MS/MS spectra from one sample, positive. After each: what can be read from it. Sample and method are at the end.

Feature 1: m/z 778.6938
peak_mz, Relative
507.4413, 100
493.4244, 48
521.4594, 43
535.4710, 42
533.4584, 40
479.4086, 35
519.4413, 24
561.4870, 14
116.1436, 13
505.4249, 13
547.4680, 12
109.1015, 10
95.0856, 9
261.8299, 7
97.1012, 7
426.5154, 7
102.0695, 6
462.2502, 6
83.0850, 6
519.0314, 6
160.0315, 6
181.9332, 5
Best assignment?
Fragment formulas: 535.4710 C34H63O4+, 533.4584 C34H61O4+, 521.4594 C33H61O4+, 507.4413 C32H59O4+, 493.4244 C31H57O4+, 479.4086 C30H55O4+. Composition C48H92NO6+; not identified further. Likely class: Glycerolipids. Retention 787 s. CE 22.5.

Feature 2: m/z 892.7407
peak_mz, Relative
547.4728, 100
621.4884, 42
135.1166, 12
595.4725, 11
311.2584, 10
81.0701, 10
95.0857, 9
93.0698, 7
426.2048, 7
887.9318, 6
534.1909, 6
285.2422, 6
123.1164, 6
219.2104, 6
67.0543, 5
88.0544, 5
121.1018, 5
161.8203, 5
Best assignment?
Peaks explained: 621.4884 C41H65O4+, 547.4728 C35H63O4+, 135.1166 C10H15+. Lipid: TG 54:8 (C57H94O6, [M+NH4]+). Retention 789 s. CE 22.5.

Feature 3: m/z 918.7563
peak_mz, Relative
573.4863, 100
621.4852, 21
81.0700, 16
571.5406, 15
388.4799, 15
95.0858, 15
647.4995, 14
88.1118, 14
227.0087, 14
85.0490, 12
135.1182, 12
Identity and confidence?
Fragments: 621.4852 C41H65O4+, 573.4863 C37H65O4+, 81.0700 C6H9+. Composition C59H100NO6+; not identified further. Likely class: Glycerolipids. Retention 789 s. CE 22.5.

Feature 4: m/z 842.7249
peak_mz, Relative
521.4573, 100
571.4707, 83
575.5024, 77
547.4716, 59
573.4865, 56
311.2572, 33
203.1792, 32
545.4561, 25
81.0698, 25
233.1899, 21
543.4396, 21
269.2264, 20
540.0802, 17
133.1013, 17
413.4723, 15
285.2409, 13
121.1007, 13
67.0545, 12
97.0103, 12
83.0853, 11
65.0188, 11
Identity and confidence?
Peaks explained: 575.5024 C37H67O4+, 571.4707 C37H63O4+, 547.4716 C35H63O4+, 521.4573 C33H61O4+. Lipid: TG 50:5 (C53H92O6, [M+NH4]+). Retention 796 s. CE 22.5.

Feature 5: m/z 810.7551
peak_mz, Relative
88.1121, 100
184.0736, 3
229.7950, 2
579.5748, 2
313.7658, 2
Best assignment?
Composition C50H100NO6+; not identified further. Retention 797 s. CE 22.5.

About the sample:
Species: Homo sapiens
Mass spectrometer: Thermo Q Exactive Orbitrap
Study design: Monophasic lipid extraction was characterised in HepG2 cancer cells. Cells were treated with a desaturase inhibitor for 24 h and compared with untreated controls to see changes in lipid families.
Treatment: untreated control
Strain: HepG2
Material: HepG2 cells
Time: 24 h
Method: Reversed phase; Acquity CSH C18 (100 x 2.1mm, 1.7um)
Data set: Monophasic lipidomics extraction in cancer cell line
